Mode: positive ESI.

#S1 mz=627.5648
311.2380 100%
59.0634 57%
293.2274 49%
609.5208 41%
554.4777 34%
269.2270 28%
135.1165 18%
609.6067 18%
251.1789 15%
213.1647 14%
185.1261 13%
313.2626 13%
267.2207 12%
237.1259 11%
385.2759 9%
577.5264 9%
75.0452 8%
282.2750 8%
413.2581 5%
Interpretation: Ion formula C37H75N2O5+; adduct and structure open. Another ion of the same compound would help confirm this. Confidence 0.96. Retention 7.9 min.
Peaks:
m/z 577.5264 C36H69N2O3+ (CH6O2 lost)
m/z 554.4777 C33H64NO5+ (C4H11N lost)
m/z 313.2626 C21H33N2+
m/z 311.2380 C22H31O+
m/z 293.2274 C22H29+
m/z 269.2270 C20H29+
m/z 251.1789 C19H23+
m/z 213.1647 C16H21+
m/z 135.1165 C10H15+
m/z 75.0452 C3H7O2+

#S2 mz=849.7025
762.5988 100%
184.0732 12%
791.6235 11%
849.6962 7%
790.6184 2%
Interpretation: Ion formula C47H98N2O8P+; adduct and structure open. Confidence 0.96. Retention 7.4 min.
Peaks:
m/z 849.6962 precursor
m/z 791.6235 C43H88N2O8P+ (C4H10 lost)
m/z 762.5988 C42H85NO8P+ (C5H13N lost)
m/z 184.0732 C5H15NO4P+

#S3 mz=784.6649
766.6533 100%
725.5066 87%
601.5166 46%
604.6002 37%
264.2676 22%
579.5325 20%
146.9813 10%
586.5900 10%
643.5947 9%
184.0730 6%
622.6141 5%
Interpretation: [M+H]+ of HexCer 40:1;O2, C46H89NO8. Confidence 0.96. Retention 7.9 min.
Peaks:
m/z 766.6533 C46H88NO7+ (H2O lost)
m/z 622.6141 C40H80NO3+ (C6H10O5 lost)
m/z 604.6002 C40H78NO2+ (C6H12O6 lost)
m/z 586.5900 C40H76NO+ (C6H14O7 lost)
m/z 579.5325 C37H71O4+
m/z 264.2676 C18H34N+

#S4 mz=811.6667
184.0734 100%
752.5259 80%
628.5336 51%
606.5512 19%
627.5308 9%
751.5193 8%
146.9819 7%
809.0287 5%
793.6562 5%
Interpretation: Ion C47H92N2O6P+, likely [M+H]+ of C47H91N2O6P; structure open. Confidence 0.98. Retention 7.4 min.
Peaks:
m/z 793.6562 C47H90N2O5P+ (H2O lost)
m/z 184.0734 C5H15NO4P+

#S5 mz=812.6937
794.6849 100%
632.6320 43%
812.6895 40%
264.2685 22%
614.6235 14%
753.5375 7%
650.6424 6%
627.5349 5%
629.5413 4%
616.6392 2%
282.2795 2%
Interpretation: Ion formula C48H94NO8+; adduct and structure open. Class: Sphingolipids. Confidence 1.00. Retention 8.3 min.
Peaks:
m/z 812.6895 precursor
m/z 794.6849 C48H92NO7+ (H2O lost)
m/z 650.6424 C42H84NO3+ (C6H10O5 lost)
m/z 632.6320 C42H82NO2+ (C6H12O6 lost)
m/z 614.6235 C42H80NO+ (C6H14O7 lost)
m/z 264.2685 C18H34N+

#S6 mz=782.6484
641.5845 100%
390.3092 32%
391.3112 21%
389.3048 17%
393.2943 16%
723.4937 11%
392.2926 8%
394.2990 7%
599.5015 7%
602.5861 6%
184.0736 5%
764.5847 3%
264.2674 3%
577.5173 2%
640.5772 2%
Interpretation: Ion C46H88NO8+, likely [M+H]+ of C46H87NO8; structure open. Confidence 0.92. Retention 7.7 min.
Peaks:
m/z 641.5845 C43H77O3+ (C3H11NO5 lost)
m/z 602.5861 C40H76NO2+ (C6H12O6 lost)
m/z 391.3112 C24H41NO3+•
m/z 389.3048 C25H41O3+

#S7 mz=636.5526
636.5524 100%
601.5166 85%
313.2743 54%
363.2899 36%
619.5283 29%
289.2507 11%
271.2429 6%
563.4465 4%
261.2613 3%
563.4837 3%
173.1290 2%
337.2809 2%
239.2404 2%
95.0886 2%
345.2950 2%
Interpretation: DG 16:0_20:3, C39H70O5, [M+NH4]+; diacylglycerol by its class-specific fragments. Retention 7.8 min.
Peaks:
m/z 636.5524 precursor
m/z 619.5283 C39H71O5+ (NH3 lost)
m/z 601.5166 C39H69O4+ (H2O + NH3 lost)
m/z 363.2899 C23H39O3+
m/z 313.2743 C19H37O3+
m/z 289.2507 C20H33O+
m/z 271.2429 C20H31+

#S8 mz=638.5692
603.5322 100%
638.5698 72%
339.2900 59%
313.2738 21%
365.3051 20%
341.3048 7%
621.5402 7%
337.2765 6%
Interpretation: diacylglycerol; DG 36:2; C39H72O5; [M+NH4]+. Sum composition; the individual chains are not resolved. Retention 8.0 min.
Peaks:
m/z 638.5698 precursor
m/z 603.5322 C39H71O4+ (H2O + NH3 lost)
m/z 365.3051 C23H41O3+
m/z 341.3048 C21H41O3+
m/z 339.2900 C21H39O3+
m/z 313.2738 C19H37O3+

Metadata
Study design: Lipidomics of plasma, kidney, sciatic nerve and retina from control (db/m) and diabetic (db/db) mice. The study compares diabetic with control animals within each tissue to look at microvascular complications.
Sample metadata: run type: pooled QC
Data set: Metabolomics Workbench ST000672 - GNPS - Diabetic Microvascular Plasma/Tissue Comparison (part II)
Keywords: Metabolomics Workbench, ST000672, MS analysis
